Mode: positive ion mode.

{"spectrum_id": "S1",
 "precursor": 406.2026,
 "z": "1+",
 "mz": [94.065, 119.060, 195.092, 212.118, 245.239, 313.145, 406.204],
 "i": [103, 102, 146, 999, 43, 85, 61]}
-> Ion formula C26H24N5+; adduct and structure open. Confidence 0.98. Eluted at 8.1 min.
Fragment ions: 94.065 C6H8N+; 119.060 C7H7N2+; 195.092 C13H11N2+; 212.118 C13H14N3+; 313.145 C20H17N4+; 406.204 C26H24N5+ precursor

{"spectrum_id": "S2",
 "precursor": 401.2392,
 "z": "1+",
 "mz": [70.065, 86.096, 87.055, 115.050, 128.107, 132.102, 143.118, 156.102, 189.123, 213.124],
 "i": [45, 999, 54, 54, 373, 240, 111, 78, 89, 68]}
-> C18H33N4O6+; most likely C18H32N4O6 as [M+H]+. No structure assigned. Likely class: Polypeptides. Confidence 1.00. Eluted at 5.0 min.
Candidates for C18H32N4O6 [M+H]+, with the chance of each: 0.07 CC(=O)NC(CC(C)C)C(=O)NCC(=O)NCC(=O)NC(CC(C)C)C(=O)O (in silico); 0.03 CCC(C)C(NC(=O)CNC(=O)CNC(=O)C(NC(C)=O)C(C)CC)C(=O)O (in silico); 0.90 something else
Fragment ions: 70.065 C4H8N+; 86.096 C5H12N+; 87.055 C3H7N2O+; 115.050 C4H7N2O2+; 128.107 C7H14NO+; 132.102 C6H14NO2+; 143.118 C7H15N2O+; 156.102 C8H14NO2+; 189.123 C8H17N2O3+; 213.124 C10H17N2O3+

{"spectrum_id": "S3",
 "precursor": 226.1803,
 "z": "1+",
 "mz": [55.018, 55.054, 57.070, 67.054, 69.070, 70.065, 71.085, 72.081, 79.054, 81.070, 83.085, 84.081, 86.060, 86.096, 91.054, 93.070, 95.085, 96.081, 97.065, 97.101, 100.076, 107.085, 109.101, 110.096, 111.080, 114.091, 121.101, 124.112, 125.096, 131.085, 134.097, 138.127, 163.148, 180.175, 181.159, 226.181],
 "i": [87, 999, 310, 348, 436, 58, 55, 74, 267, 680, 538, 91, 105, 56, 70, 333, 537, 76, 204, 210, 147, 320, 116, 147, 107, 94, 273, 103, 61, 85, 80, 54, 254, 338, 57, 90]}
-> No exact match. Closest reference: FA 13:1;O2 ([M+H-H2O]+ 227.1642), shifted by -0.9840 (+HN -O). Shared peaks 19, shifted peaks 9. Ion formula C13H24NO2+. Suggests O replaced by NH (such as acid to amide). The formula is firmer than the structure. Eluted at 6.9 min.
Fragment ions: 55.018 C3H3O+; 55.054 C4H7+; 57.070 C4H9+; 67.054 C5H7+; 69.070 C5H9+; 70.065 C4H8N+; 71.085 C5H11+; 72.081 C4H10N+; 79.054 C6H7+; 81.070 C6H9+; 83.085 C6H11+; 84.081 C5H10N+; 93.070 C7H9+; 95.085 C7H11+; 96.081 C6H10N+; 97.065 C6H9O+; 97.101 C7H13+; 100.076 C5H10NO+; 107.085 C8H11+; 109.101 C8H13+; 110.096 C7H12N+; 111.080 C7H11O+; 114.091 C6H12NO+; 121.101 C9H13+; 124.112 C8H14N+; 125.096 C8H13O+; 138.127 C9H16N+; 163.148 C12H19+; 180.175 C12H22N+; 181.159 C12H21O+; 226.181 C13H24NO2+ precursor

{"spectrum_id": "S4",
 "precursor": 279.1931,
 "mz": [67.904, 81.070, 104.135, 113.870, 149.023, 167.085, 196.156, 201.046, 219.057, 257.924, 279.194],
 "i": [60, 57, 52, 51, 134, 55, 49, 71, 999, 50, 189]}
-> Unknown. Eluted at 6.9 min.

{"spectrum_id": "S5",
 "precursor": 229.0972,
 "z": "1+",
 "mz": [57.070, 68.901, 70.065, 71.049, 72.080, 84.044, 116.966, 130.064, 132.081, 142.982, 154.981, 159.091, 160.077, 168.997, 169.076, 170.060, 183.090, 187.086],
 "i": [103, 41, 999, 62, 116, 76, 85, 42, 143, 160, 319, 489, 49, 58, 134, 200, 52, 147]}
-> Ion formula C13H13N2O2+; adduct and structure open. Likely class: Carboxylic acids and derivatives. Confidence 1.00. Eluted at 4.6 min.
Candidates for C13H14N2O3 [M+H-H2O]+, with the chance of each: 0.30 N-Acetyltryptophan, CC(=O)NC(Cc1c[nH]c2ccccc12)C(=O)O; 0.03 CC(=O)C(=O)NCCc1c[nH]c2ccc(O)cc12 (in silico); 0.67 something else
Fragment ions: 70.065 C4H8N+; 71.049 C4H7O+; 84.044 C4H6NO+; 132.081 C9H10N+; 159.091 C10H11N2+; 169.076 C11H9N2+; 170.060 C11H8NO+; 183.090 C12H11N2+; 187.086 C11H11N2O+

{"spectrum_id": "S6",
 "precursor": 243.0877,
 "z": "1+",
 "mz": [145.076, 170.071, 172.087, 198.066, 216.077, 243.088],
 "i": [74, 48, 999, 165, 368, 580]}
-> C12H10N4O2, seen as [M+H]+. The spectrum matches lumichrome, Cc1cc2nc3nc(O)nc(O)c3nc2cc1C (MSI level 2). Class: Organoheterocyclic compounds > Pteridines and derivatives. Eluted at 4.9 min.
Fragment ions: 145.076 C9H9N2+; 170.071 C10H8N3+; 172.087 C10H10N3+; 198.066 C11H8N3O+; 216.077 C11H10N3O2+; 243.088 C12H11N4O2+ precursor

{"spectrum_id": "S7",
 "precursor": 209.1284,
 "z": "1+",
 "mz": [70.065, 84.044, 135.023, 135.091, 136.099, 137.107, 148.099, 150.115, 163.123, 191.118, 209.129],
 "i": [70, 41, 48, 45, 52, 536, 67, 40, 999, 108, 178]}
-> Ion formula C11H17N2O2+; adduct and structure open. Confidence 1.00. Eluted at 4.6 min.
Fragment ions: 70.065 C4H8N+; 84.044 C4H6NO+; 135.091 C8H11N2+; 137.107 C8H13N2+; 163.123 C10H15N2+; 191.118 C11H15N2O+; 209.129 C11H17N2O2+ precursor

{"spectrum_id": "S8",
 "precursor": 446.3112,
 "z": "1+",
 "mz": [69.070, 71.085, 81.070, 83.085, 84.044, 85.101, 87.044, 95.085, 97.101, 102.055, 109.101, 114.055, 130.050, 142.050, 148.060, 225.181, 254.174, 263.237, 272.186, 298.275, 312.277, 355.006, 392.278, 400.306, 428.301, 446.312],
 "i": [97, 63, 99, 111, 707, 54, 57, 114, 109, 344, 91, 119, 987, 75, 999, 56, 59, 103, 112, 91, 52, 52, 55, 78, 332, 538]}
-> C23H44NO7+; most likely C23H43NO7 as [M+H]+. No structure assigned. Likely class: Carboxylic acids and derivatives. Confidence 0.97. Eluted at 7.5 min.
Candidates for C23H43NO7 [M+H]+, with the chance of each: 0.06 CCCCCCCCC(O)C(O)CCCCCCCC(=O)NC(CCC(=O)O)C(=O)O (in silico); 0.05 O=C(O)CCC(NC(=O)CC(O)CCCCCCCCCCCCCCCO)C(=O)O (in silico); 0.05 CCCCCC(OC(=O)CCC(N)C(=O)O)C(O)CCCCCCCCCCC(=O)O; 0.84 something else
Fragment ions: 69.070 C5H9+; 71.085 C5H11+; 81.070 C6H9+; 83.085 C6H11+; 84.044 C4H6NO+; 85.101 C6H13+; 87.044 C4H7O2+; 95.085 C7H11+; 97.101 C7H13+; 102.055 C4H8NO2+; 109.101 C8H13+; 114.055 C5H8NO2+; 130.050 C5H8NO3+; 142.050 C6H8NO3+; 148.060 C5H10NO4+; 254.174 C14H24NO3+; 263.237 C18H31O+; 272.186 C14H26NO4+; 392.278 C23H38NO4+; 400.306 C22H42NO5+; 428.301 C23H42NO6+; 446.312 C23H44NO7+ precursor

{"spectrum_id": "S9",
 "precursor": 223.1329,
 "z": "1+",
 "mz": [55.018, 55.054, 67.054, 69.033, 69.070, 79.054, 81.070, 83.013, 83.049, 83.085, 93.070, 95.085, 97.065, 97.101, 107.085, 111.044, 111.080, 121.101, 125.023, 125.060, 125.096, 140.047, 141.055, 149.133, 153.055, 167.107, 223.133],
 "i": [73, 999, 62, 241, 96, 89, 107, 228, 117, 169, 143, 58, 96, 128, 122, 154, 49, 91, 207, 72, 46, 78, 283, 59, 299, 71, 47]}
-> Ion formula C13H19O3+; adduct and structure open. Confidence 1.00. Eluted at 5.1 min.
Fragment ions: 55.018 C3H3O+; 55.054 C4H7+; 67.054 C5H7+; 69.033 C4H5O+; 69.070 C5H9+; 79.054 C6H7+; 81.070 C6H9+; 83.013 C4H3O2+; 83.049 C5H7O+; 83.085 C6H11+; 93.070 C7H9+; 95.085 C7H11+; 97.065 C6H9O+; 97.101 C7H13+; 107.085 C8H11+; 111.044 C6H7O2+; 111.080 C7H11O+; 121.101 C9H13+; 125.023 C6H5O3+; 125.060 C7H9O2+; 125.096 C8H13O+; 141.055 C7H9O3+; 149.133 C11H17+; 153.055 C8H9O3+; 167.107 C10H15O2+; 223.133 C13H19O3+ precursor

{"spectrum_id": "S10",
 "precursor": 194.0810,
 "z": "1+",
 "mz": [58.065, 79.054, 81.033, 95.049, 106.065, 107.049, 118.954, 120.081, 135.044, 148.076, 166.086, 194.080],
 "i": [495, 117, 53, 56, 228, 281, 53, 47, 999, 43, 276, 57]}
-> C10H12NO3+; most likely C10H11NO3 as [M+H]+. No structure assigned. Confidence 0.96. Eluted at 5.2 min.
Candidates for C10H11NO3 [M+H]+, with the chance of each: 0.50 N-acetyl-alpha-phenylglycine, CC(=O)NC(C(=O)O)c1ccccc1; 0.50 something else
Fragment ions: 58.065 C3H8N+; 79.054 C6H7+; 81.033 C5H5O+; 95.049 C6H7O+; 106.065 C7H8N+; 107.049 C7H7O+; 120.081 C8H10N+; 135.044 C8H7O2+; 148.076 C9H10NO+; 166.086 C9H12NO2+; 194.080 C10H12NO3+ precursor

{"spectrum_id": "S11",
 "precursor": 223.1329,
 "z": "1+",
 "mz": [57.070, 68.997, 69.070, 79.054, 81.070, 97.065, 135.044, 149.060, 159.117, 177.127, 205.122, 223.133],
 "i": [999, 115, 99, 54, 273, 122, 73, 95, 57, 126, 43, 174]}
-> Ion formula C13H19O3+; adduct and structure open. Confidence 1.00. Eluted at 7.9 min.
Fragment ions: 57.070 C4H9+; 68.997 C3HO2+; 69.070 C5H9+; 79.054 C6H7+; 81.070 C6H9+; 97.065 C6H9O+; 135.044 C8H7O2+; 149.060 C9H9O2+; 159.117 C12H15+; 177.127 C12H17O+; 205.122 C13H17O2+; 223.133 C13H19O3+ precursor

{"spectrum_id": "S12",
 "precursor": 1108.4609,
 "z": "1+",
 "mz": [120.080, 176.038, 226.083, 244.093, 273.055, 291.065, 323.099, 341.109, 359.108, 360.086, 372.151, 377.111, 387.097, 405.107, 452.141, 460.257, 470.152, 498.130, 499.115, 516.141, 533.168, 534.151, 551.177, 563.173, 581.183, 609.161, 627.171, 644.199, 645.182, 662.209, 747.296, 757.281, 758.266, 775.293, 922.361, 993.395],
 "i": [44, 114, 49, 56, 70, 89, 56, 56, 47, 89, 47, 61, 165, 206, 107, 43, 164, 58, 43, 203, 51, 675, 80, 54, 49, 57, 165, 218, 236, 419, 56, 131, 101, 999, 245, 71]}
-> Unknown. Eluted at 4.6 min.

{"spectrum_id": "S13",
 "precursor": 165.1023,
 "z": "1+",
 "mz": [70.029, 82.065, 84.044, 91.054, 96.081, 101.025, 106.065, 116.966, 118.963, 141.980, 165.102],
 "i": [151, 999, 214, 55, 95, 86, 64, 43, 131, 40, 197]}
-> Ion formula C9H13N2O+; adduct and structure open. Confidence 0.99. Eluted at 5.7 min.
Fragment ions: 70.029 C3H4NO+; 82.065 C5H8N+; 84.044 C4H6NO+; 91.054 C7H7+; 96.081 C6H10N+; 106.065 C7H8N+; 165.102 C9H13N2O+ precursor

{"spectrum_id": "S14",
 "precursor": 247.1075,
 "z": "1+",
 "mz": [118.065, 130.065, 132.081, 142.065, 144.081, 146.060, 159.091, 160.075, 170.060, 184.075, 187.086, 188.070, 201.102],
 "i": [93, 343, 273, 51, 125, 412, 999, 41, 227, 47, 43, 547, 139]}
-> N-Acetyltryptophan, C13H14N2O3, [M+H]+, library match (level 2). SMILES CC(=O)NC(Cc1c[nH]c2ccccc12)C(=O)O. Eluted at 4.5 min.
Fragment ions: 118.065 C8H8N+; 130.065 C9H8N+ indolylmethyl (quinolinium); 132.081 C9H10N+; 142.065 C10H8N+; 144.081 C10H10N+; 146.060 C9H8NO+; 159.091 C10H11N2+ tryptophan immonium; 160.075 C10H10NO+; 170.060 C11H8NO+; 184.075 C12H10NO+; 187.086 C11H11N2O+; 188.070 C11H10NO2+; 201.102 C12H13N2O+

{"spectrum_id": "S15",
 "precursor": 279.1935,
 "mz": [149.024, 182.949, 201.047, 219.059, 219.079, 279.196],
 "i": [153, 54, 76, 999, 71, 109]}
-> No annotation. Eluted at 8.1 min.

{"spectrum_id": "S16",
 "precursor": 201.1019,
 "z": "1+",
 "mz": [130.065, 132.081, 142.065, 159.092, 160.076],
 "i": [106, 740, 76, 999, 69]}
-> Ion formula C12H13N2O+; adduct and structure open. Confidence 0.99. Eluted at 4.5 min.
Fragment ions: 130.065 C9H8N+; 132.081 C9H10N+; 142.065 C10H8N+; 159.092 C10H11N2+; 160.076 C10H10NO+

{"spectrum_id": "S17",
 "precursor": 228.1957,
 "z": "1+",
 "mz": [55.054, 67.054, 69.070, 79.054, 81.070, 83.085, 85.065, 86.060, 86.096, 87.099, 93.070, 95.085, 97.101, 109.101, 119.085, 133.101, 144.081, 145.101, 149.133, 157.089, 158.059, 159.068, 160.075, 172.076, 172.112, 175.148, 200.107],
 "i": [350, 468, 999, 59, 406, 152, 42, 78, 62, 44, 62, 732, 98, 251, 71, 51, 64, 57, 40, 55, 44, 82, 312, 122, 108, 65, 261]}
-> Ion formula C13H26NO2+; adduct and structure open. Likely class: Fatty Acyls. Confidence 1.00. Eluted at 7.9 min.
Fragment ions: 55.054 C4H7+; 67.054 C5H7+; 69.070 C5H9+; 79.054 C6H7+; 81.070 C6H9+; 83.085 C6H11+; 85.065 C5H9O+; 86.060 C4H8NO+; 86.096 C5H12N+; 93.070 C7H9+; 95.085 C7H11+; 97.101 C7H13+; 109.101 C8H13+; 119.085 C9H11+; 133.101 C10H13+; 149.133 C11H17+; 175.148 C13H19+

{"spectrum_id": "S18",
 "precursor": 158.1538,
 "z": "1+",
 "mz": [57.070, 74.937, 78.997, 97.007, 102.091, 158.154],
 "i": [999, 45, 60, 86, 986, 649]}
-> C9H20NO+; most likely C9H19NO as [M+H]+. No structure assigned. Confidence 0.95. Eluted at 7.9 min.
Fragment ions: 57.070 C4H9+; 102.091 C5H12NO+; 158.154 C9H20NO+ precursor

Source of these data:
Organism: Amycolatopsis japonicum
MS platform: Orbitrap ID-X
Preparation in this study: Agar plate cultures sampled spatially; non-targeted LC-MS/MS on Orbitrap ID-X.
This injection: setting: agar plate
Data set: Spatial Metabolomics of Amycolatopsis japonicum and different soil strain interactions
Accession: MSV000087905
